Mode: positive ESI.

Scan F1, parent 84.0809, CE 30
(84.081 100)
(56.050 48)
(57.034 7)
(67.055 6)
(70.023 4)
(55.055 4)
The ion is C5H10N+. tR 157 s.
Structure candidates, most likely first: Prolinol, OCC1CCCN1 as [M+H-H2O]+ 0.21; piperidin-3-ol, OC1CCCNC1 as [M+H-H2O]+ 0.10; Tetrahydropyridine, C1=CNCCC1 as [M+H]+ 0.05; none of these 0.64
Fragment ions: m/z 55.055 C4H7+; m/z 56.050 C3H6N+; m/z 67.055 C5H7+; m/z 84.081 C5H10N+ (precursor)

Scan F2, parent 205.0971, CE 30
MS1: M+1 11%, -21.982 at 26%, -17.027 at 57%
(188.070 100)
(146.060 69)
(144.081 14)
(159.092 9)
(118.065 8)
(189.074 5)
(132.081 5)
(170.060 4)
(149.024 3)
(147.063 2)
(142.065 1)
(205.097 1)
C11H12N2O2, seen as [M+H]+. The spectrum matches Tryptophan, NC(Cc1c[nH]c2ccccc12)C(=O)O (MSI level 2). The spectrum does not separate it from O=C(O)CNCc1c[nH]c2ccccc12. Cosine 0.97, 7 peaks. tR 156 s.
Fragment ions: m/z 118.065 C8H8N+; m/z 132.081 C9H10N+; m/z 142.065 C10H8N+; m/z 144.081 C10H10N+; m/z 146.060 C9H8NO+; m/z 159.092 C10H11N2+; m/z 170.060 C11H8NO+; m/z 188.070 C11H10NO2+; m/z 205.097 C11H13N2O2+ (precursor)

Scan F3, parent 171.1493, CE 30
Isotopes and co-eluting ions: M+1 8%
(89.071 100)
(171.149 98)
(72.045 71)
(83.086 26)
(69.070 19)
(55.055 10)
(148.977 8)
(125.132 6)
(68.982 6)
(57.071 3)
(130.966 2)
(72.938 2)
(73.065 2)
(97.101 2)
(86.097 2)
Ion C9H19N2O+, likely [M+H]+ of C9H18N2O; structure open. tR 153 s.
Structure candidates for C9H18N2O [M+H]+, most likely first: 3-Cyclohexyl-1,1-dimethylurea, CN(C)C(=O)NC1CCCCC1 0.28; none of these 0.72
Fragment ions: m/z 55.055 C4H7+; m/z 69.070 C5H9+; m/z 72.045 C3H6NO+; m/z 83.086 C6H11+; m/z 89.071 C3H9N2O+; m/z 171.149 C9H19N2O+ (precursor)

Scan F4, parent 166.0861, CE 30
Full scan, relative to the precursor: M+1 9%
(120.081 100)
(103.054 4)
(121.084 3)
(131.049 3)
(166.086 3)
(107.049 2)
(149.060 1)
Putatively Phenylalanine (C9H11NO2, [M+H]+): NC(Cc1ccccc1)C(=O)O Isomers are not excluded. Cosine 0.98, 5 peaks. tR 151 s.
Fragment ions: m/z 103.054 C8H7+; m/z 107.049 C7H7O+; m/z 120.081 C8H10N+; m/z 131.049 C9H7O+; m/z 149.060 C9H9O2+; m/z 166.086 C9H12NO2+ (precursor)

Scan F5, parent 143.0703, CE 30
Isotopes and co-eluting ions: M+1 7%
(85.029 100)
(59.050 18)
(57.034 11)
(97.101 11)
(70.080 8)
The ion is C7H11O3+. tR 147 s.
Fragment ions: m/z 57.034 C3H5O+; m/z 59.050 C3H7O+; m/z 85.029 C4H5O2+

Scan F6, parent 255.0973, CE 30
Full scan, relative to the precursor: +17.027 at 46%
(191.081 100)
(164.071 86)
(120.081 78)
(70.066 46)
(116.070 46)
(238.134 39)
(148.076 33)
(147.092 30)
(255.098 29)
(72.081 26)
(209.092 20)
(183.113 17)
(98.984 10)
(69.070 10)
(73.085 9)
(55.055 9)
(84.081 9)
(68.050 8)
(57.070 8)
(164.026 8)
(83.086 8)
The ion is C11H15N2O5+. tR 153 s.
Fragment ions: m/z 55.055 C4H7+; m/z 57.070 C4H9+; m/z 68.050 C4H6N+; m/z 69.070 C5H9+; m/z 70.066 C4H8N+; m/z 72.081 C4H10N+; m/z 83.086 C6H11+; m/z 84.081 C5H10N+; m/z 116.070 C5H10NO2+; m/z 120.081 C8H10N+; m/z 147.092 C9H11N2+; m/z 148.076 C9H10NO+; m/z 164.071 C9H10NO2+; m/z 183.113 C9H15N2O2+; m/z 191.081 C10H11N2O2+; m/z 209.092 C10H13N2O3+; m/z 255.098 C11H15N2O5+ (precursor)

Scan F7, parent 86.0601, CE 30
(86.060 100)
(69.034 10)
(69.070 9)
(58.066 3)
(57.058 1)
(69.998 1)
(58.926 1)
Ion C4H8NO+, likely [M+H]+ of C4H7NO; structure open. tR 151 s.
Structure candidates, most likely first: 2-Pyrrolidinone, OC1=NCCC1 as [M+H]+ 0.12; gamma-Aminobutyric acid, NCCCC(=O)O as [M+H-H2O]+ 0.04; none of these 0.84
Fragment ions: m/z 58.066 C3H8N+; m/z 69.034 C4H5O+; m/z 86.060 C4H8NO+ (precursor)

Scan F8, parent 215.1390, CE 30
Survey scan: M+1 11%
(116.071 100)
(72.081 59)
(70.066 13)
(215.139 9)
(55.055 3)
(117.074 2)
Level 2: Valylproline | C10H18N2O3 | [M+H]+ | CC(C)C(N)C(=O)N1CCCC1C(=O)O. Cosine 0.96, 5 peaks. tR 160 s.
Fragment ions: m/z 55.055 C4H7+; m/z 70.066 C4H8N+ pyrrolinium (proline/pyrrolidine immonium); m/z 72.081 C4H10N+ valine immonium; m/z 116.071 C5H10NO2+ (*N1CCCC1C(=O)O); m/z 215.139 C10H19N2O3+ (precursor)

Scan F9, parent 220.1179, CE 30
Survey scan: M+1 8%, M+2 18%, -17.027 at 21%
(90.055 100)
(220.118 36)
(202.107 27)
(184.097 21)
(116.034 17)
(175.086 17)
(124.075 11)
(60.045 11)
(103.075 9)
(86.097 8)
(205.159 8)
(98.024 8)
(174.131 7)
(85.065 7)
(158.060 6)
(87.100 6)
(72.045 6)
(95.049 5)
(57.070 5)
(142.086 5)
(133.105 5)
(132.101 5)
Formula C9H17NO5, ion [M+H]+. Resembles pantothenic acid (CC(C)(CO)C(O)C(=O)NCCC(=O)O) but not peak for peak; possibly an isomer. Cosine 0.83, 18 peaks. tR 165 s.
Fragment ions: m/z 57.070 C4H9+; m/z 72.045 C3H6NO+; m/z 85.065 C5H9O+; m/z 86.097 C5H12N+; m/z 90.055 C3H8NO2+; m/z 95.049 C6H7O+; m/z 98.024 C4H4NO2+; m/z 103.075 C5H11O2+; m/z 116.034 C4H6NO3+; m/z 124.075 C7H10NO+; m/z 142.086 C7H12NO2+; m/z 184.097 C9H14NO3+; m/z 202.107 C9H16NO4+; m/z 220.118 C9H18NO5+ (precursor)

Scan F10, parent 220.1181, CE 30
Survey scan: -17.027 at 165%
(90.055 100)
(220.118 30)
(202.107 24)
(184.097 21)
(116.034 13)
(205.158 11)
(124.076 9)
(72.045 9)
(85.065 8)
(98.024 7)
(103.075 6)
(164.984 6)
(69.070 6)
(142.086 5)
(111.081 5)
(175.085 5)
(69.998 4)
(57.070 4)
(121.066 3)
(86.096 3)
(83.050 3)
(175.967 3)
Level 2: pantothenic acid | C9H17NO5 | [M+H]+ | CC(C)(CO)C(O)C(=O)NCCC(=O)O. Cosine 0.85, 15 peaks. tR 149 s.
Fragment ions: m/z 57.070 C4H9+; m/z 69.070 C5H9+; m/z 72.045 C3H6NO+; m/z 83.050 C5H7O+; m/z 85.065 C5H9O+; m/z 86.096 C5H12N+; m/z 90.055 C3H8NO2+; m/z 98.024 C4H4NO2+; m/z 103.075 C5H11O2+ (*C(O)C(C)(C)CO); m/z 116.034 C4H6NO3+ (*C(=O)NCCC(=O)O); m/z 124.076 C7H10NO+; m/z 142.086 C7H12NO2+; m/z 184.097 C9H14NO3+; m/z 202.107 C9H16NO4+; m/z 220.118 C9H18NO5+ (precursor)

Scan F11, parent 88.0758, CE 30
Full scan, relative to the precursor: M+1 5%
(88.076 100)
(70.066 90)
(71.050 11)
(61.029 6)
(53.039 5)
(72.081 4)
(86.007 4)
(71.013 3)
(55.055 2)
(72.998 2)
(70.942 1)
Ion C4H10NO+, likely [M+H]+ of C4H9NO; structure open. tR 154 s.
Structure candidates for C4H9NO [M+H]+, most likely first: 3-iminobutan-2-ol, CC(=N)C(C)O 0.13; 4-iminobutan-2-ol, CC(O)CC=N 0.08; 4-iminobutan-1-ol, N=CCCCO 0.05; none of these 0.74
Fragment ions: m/z 53.039 C4H5+; m/z 70.066 C4H8N+; m/z 71.050 C4H7O+; m/z 88.076 C4H10NO+ (precursor)

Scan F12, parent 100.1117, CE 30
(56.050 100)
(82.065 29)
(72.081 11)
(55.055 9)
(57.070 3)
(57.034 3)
Ion C6H14N+, likely [M+H]+ of C6H13N; structure open. tR 149 s.
Structure candidates for C6H13N [M+H]+, most likely first: Cyclohexylamine, NC1CCCCC1 0.21; 4-Methylpiperidine, CC1CCNCC1 0.08; Hexamethyleneimine, C1CCCNCC1 0.03; none of these 0.68
Fragment ions: m/z 55.055 C4H7+; m/z 56.050 C3H6N+; m/z 72.081 C4H10N+

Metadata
Acquired on: Thermo Scientific Q Exactive Plus
